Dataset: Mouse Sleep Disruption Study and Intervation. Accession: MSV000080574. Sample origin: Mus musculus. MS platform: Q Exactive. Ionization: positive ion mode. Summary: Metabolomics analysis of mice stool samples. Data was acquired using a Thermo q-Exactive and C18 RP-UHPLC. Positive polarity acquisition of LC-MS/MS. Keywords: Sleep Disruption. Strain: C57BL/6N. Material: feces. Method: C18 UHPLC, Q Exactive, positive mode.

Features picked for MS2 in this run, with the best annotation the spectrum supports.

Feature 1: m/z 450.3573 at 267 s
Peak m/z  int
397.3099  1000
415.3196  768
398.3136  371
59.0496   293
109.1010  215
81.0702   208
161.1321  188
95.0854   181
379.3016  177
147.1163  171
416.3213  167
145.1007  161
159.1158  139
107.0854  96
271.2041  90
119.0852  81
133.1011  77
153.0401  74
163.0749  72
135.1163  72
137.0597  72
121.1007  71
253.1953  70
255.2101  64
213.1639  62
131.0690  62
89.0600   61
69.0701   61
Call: Ion C27H48NO4+, likely [M+NH4]+ of C27H44O4; structure open. Likely class: Steroids and steroid derivatives. Estimated probability 0.92.
Assigned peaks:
- 59.0496 C3H7O+
- 69.0701 C5H9+
- 81.0702 C6H9+
- 95.0854 C7H11+
- 107.0854 C8H11+
- 109.1010 C8H13+
- 119.0852 C9H11+
- 121.1007 C9H13+
- 133.1011 C10H13+
- 135.1163 C10H15+
- 137.0597 C8H9O2+
- 145.1007 C11H13+
- 147.1163 C11H15+
- 159.1158 C12H15+
- 161.1321 C12H17+
- 163.0749 C10H11O2+
- 213.1639 C16H21+
- 379.3016 C27H39O+ (H9NO3 lost)
- 397.3099 C27H41O2+ (2 H2O + NH3 lost)
- 415.3196 C27H43O3+ (H2O + NH3 lost)
Ranked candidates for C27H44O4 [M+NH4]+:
- 3beta,7alpha-Dihydroxy-5-cholestenoate, CC(CCCC(C)C1CCC2C3C(O)C=C4CC(O)CCC4(C)C3CCC12C)C(=O)O, p=0.24
- CC12CCC3C(C(CCCCCCCC(=O)O)CC4CC(=O)CCC43C)C1CCC2O, p=0.05
- other, p=0.71

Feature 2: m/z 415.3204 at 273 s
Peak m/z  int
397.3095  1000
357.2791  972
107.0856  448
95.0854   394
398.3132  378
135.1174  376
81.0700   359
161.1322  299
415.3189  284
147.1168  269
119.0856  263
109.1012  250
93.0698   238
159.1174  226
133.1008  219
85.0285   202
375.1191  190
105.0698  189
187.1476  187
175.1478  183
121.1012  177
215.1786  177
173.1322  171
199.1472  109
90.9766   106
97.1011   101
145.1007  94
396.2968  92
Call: Level 3: related to the [M+H-H2O]+ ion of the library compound, CCOC(=O)CCC(C)C1CCC2C3CCC4CC(O)CCC4(C)C3CC(O)C12C, with +C (+12.0000 Da). That gives C27H43O3+. Treat the relationship as a lead only.
Assigned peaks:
- 81.0700 C6H9+
- 93.0698 C7H9+
- 95.0854 C7H11+
- 105.0698 C8H9+
- 107.0856 C8H11+
- 109.1012 C8H13+
- 119.0856 C9H11+
- 121.1012 C9H13+
- 133.1008 C10H13+
- 135.1174 C10H15+
- 145.1007 C11H13+
- 147.1168 C11H15+
- 159.1174 C12H15+
- 161.1322 C12H17+
- 173.1322 C13H17+
- 175.1478 C13H19+
- 187.1476 C14H19+
- 199.1472 C15H19+
- 215.1786 C16H23+
- 357.2791 C24H37O2+ (C3H6O lost)
- 397.3095 C27H41O2+ (H2O lost)
- 415.3189 C27H43O3+ (precursor)

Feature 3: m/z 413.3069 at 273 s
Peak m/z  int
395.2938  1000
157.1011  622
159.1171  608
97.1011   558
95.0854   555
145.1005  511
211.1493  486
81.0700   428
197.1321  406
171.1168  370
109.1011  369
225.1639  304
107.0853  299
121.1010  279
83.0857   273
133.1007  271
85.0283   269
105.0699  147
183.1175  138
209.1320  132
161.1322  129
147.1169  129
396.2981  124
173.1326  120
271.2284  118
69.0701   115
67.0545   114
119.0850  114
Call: No annotation.

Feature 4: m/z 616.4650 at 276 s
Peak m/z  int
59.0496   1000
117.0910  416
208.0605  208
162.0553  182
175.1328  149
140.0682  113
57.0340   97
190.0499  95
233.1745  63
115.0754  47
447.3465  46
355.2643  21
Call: Composition C30H66NO11+; not identified further. Likely class: Organooxygen compounds. Estimated probability 0.97.
Assigned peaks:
- 57.0340 C3H5O+
- 59.0496 C3H7O+
- 115.0754 C6H11O2+
- 117.0910 C6H13O2+
- 162.0553 C9H8NO2+
- 175.1328 C9H19O3+
- 190.0499 C10H8NO3+
- 208.0605 C10H10NO4+
- 233.1745 C12H25O4+

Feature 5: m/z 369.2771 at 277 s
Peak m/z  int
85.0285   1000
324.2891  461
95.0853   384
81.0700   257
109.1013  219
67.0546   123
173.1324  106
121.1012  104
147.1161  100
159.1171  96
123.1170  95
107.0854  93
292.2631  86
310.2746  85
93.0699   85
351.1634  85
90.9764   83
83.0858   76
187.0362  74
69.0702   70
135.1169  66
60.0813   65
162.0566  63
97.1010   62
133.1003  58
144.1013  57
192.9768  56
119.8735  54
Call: Composition C25H37O2+; not identified further. Estimated probability 0.98.
Assigned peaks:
- 67.0546 C5H7+
- 69.0702 C5H9+
- 81.0700 C6H9+
- 83.0858 C6H11+
- 85.0285 C4H5O2+
- 93.0699 C7H9+
- 95.0853 C7H11+
- 97.1010 C7H13+
- 107.0854 C8H11+
- 109.1013 C8H13+
- 121.1012 C9H13+
- 123.1170 C9H15+
- 133.1003 C10H13+
- 135.1169 C10H15+
- 147.1161 C11H15+
- 159.1171 C12H15+
- 173.1324 C13H17+ (C12H20O2 lost)

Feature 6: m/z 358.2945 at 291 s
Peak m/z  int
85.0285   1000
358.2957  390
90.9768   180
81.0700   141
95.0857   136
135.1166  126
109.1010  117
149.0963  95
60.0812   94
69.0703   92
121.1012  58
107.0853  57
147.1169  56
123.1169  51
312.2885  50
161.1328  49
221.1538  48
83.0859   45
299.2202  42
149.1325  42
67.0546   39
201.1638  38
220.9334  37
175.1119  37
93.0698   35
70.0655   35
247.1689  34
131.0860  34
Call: CAR 13:0, C20H39NO4, [M+H]+; acylcarnitine by its class-specific fragments.
Assigned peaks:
- 60.0812 C3H10N+
- 69.0703 C5H9+
- 81.0700 C6H9+
- 83.0859 C6H11+
- 85.0285 C4H5O2+
- 95.0857 C7H11+
- 107.0853 C8H11+
- 109.1010 C8H13+
- 121.1012 C9H13+
- 123.1169 C9H15+
- 135.1166 C10H15+
- 147.1169 C11H15+
- 149.0963 C10H13O+
- 149.1325 C11H17+
- 161.1328 C12H17+ (C8H23NO4 lost)
- 299.2202 C17H31O4+ (C3H9N lost)
- 312.2885 C19H38NO2+ (CH2O2 lost)
- 358.2957 C20H40NO4+ (precursor)

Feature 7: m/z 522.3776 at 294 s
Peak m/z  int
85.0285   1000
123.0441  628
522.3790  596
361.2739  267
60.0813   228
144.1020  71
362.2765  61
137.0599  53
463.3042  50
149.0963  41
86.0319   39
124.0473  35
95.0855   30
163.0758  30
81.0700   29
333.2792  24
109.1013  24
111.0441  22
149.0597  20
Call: Ion C30H52NO6+, likely [M+H]+ of C30H51NO6; structure open. Likely class: Fatty Acyls. Estimated probability 0.96.
Assigned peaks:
- 60.0813 C3H10N+
- 85.0285 C4H5O2+
- 123.0441 C7H7O2+
- 137.0599 C8H9O2+
- 144.1020 C7H14NO2+
- 149.0963 C10H13O+
- 361.2739 C23H37O3+ (C7H15NO3 lost)
- 463.3042 C27H43O6+ (C3H9N lost)
- 522.3790 C30H52NO6+ (precursor)
Ranked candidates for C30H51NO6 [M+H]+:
- C[N+](C)(C)CC(CC(=O)[O-])OC(=O)CCCCCCCCCCCCCCCCc1cc(O)cc(O)c1 (in silico), p=0.18
- CC(CCCCCCCCCCCCCCc1cc(O)cc(O)c1)C(=O)OC(CC(=O)[O-])C[N+](C)(C)C (in silico), p=0.03
- other, p=0.79

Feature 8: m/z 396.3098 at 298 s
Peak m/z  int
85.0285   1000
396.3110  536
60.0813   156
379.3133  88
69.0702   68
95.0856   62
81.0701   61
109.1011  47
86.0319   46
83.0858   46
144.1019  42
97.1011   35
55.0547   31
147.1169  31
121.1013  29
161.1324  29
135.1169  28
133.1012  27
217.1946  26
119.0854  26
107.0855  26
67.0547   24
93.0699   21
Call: [M+H]+ of CAR 16:2, C23H41NO4 (rule-based lipid annotation).
Assigned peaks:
- 60.0813 C3H10N+
- 69.0702 C5H9+
- 81.0701 C6H9+
- 83.0858 C6H11+
- 85.0285 C4H5O2+
- 95.0856 C7H11+
- 109.1011 C8H13+
- 144.1019 C7H14NO2+
- 396.3110 C23H42NO4+ (precursor)

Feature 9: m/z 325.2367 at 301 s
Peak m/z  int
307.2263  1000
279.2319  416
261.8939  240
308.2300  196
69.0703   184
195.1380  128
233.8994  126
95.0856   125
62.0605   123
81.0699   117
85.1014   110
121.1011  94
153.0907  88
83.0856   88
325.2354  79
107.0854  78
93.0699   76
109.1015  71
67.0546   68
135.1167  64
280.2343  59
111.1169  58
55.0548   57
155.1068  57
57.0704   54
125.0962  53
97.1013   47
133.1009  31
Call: Ion C19H33O4+, likely [M+H]+ of C19H32O4; structure open. Estimated probability 0.95.
Assigned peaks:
- 55.0548 C4H7+
- 57.0704 C4H9+
- 67.0546 C5H7+
- 69.0703 C5H9+
- 81.0699 C6H9+
- 83.0856 C6H11+
- 85.1014 C6H13+
- 93.0699 C7H9+
- 95.0856 C7H11+
- 97.1013 C7H13+
- 107.0854 C8H11+
- 109.1015 C8H13+
- 111.1169 C8H15+
- 121.1011 C9H13+
- 125.0962 C8H13O+
- 135.1167 C10H15+ (C9H18O4 lost)
- 153.0907 C9H13O2+ (C10H20O2 lost)
- 155.1068 C9H15O2+ (C10H18O2 lost)
- 195.1380 C12H19O2+ (C7H14O2 lost)
- 279.2319 C18H31O2+ (CH2O2 lost)
- 307.2263 C19H31O3+ (H2O lost)
- 325.2354 C19H33O4+ (precursor)

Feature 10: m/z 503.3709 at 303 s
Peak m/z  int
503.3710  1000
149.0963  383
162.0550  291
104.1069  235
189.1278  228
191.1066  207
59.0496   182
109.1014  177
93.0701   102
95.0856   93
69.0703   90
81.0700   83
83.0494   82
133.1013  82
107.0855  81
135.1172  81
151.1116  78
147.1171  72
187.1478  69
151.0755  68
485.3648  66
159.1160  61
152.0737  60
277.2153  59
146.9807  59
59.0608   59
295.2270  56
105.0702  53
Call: Composition C31H51O5+; not identified further. Estimated probability 0.98.
Assigned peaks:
- 59.0496 C3H7O+
- 69.0703 C5H9+
- 81.0700 C6H9+
- 83.0494 C5H7O+
- 93.0701 C7H9+
- 95.0856 C7H11+
- 105.0702 C8H9+
- 107.0855 C8H11+
- 109.1014 C8H13+
- 133.1013 C10H13+
- 135.1172 C10H15+
- 147.1171 C11H15+
- 149.0963 C10H13O+
- 151.0755 C9H11O2+
- 151.1116 C10H15O+
- 159.1160 C12H15+
- 187.1478 C14H19+
- 189.1278 C13H17O+
- 191.1066 C12H15O2+
- 277.2153 C18H29O2+
- 295.2270 C18H31O3+
- 485.3648 C31H49O4+ (H2O lost)
- 503.3710 C31H51O5+ (precursor)

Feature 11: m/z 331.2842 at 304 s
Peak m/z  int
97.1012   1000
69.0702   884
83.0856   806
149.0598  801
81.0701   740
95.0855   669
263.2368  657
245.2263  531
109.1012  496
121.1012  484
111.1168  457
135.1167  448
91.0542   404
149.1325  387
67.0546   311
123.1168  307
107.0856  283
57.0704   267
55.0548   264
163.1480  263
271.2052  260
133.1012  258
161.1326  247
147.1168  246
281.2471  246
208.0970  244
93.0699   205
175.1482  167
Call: Ion C19H39O4+, likely [M+H]+ of C19H38O4; structure open. Likely class: Fatty Acyls. Estimated probability 0.99.
Assigned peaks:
- 55.0548 C4H7+
- 57.0704 C4H9+
- 67.0546 C5H7+
- 69.0702 C5H9+
- 81.0701 C6H9+
- 83.0856 C6H11+
- 91.0542 C7H7+
- 93.0699 C7H9+
- 95.0855 C7H11+
- 97.1012 C7H13+
- 107.0856 C8H11+
- 109.1012 C8H13+
- 111.1168 C8H15+
- 121.1012 C9H13+
- 123.1168 C9H15+
- 133.1012 C10H13+ (C9H26O4 lost)
- 135.1167 C10H15+ (C9H24O4 lost)
- 147.1168 C11H15+ (C8H24O4 lost)
- 149.1325 C11H17+ (C8H22O4 lost)
- 161.1326 C12H17+ (C7H22O4 lost)
- 163.1480 C12H19+ (C7H20O4 lost)
- 175.1482 C13H19+ (C6H20O4 lost)
- 245.2263 C18H29+ (CH10O4 lost)
- 263.2368 C18H31O+ (CH8O3 lost)
- 281.2471 C18H33O2+ (CH6O2 lost)
Ranked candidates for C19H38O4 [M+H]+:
- methyl 9,18-dihydroxyoctadecanoate, COC(=O)CCCCCCCC(O)CCCCCCCCCO, p=0.14
- methyl 10,18-dihydroxyoctadecanoate, COC(=O)CCCCCCCCC(O)CCCCCCCCO, p=0.13
- methyl 9,10-dihydroxyoctadecanoate, CCCCCCCCC(O)C(O)CCCCCCCC(=O)OC, p=0.04
- other, p=0.69

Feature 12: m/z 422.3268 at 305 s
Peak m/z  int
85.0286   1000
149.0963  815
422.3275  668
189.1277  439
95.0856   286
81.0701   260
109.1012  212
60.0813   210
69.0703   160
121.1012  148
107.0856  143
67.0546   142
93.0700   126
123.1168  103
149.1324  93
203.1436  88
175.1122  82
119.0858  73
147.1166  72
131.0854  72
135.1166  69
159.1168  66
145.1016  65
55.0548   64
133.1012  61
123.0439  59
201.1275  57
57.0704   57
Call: Composition C25H44NO4+; not identified further. Likely class: Fatty Acyls. Estimated probability 0.99.
Assigned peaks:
- 55.0548 C4H7+
- 57.0704 C4H9+
- 60.0813 C3H10N+
- 67.0546 C5H7+
- 69.0703 C5H9+
- 81.0701 C6H9+
- 85.0286 C4H5O2+
- 93.0700 C7H9+
- 95.0856 C7H11+
- 107.0856 C8H11+
- 109.1012 C8H13+
- 119.0858 C9H11+
- 121.1012 C9H13+
- 123.0439 C7H7O2+
- 123.1168 C9H15+
- 131.0854 C10H11+
- 133.1012 C10H13+
- 135.1166 C10H15+
- 145.1016 C11H13+
- 147.1166 C11H15+
- 149.0963 C10H13O+
- 149.1324 C11H17+
- 159.1168 C12H15+
- 175.1122 C12H15O+
- 189.1277 C13H17O+
- 201.1275 C14H17O+
- 203.1436 C14H19O+
- 422.3275 C25H44NO4+ (precursor)
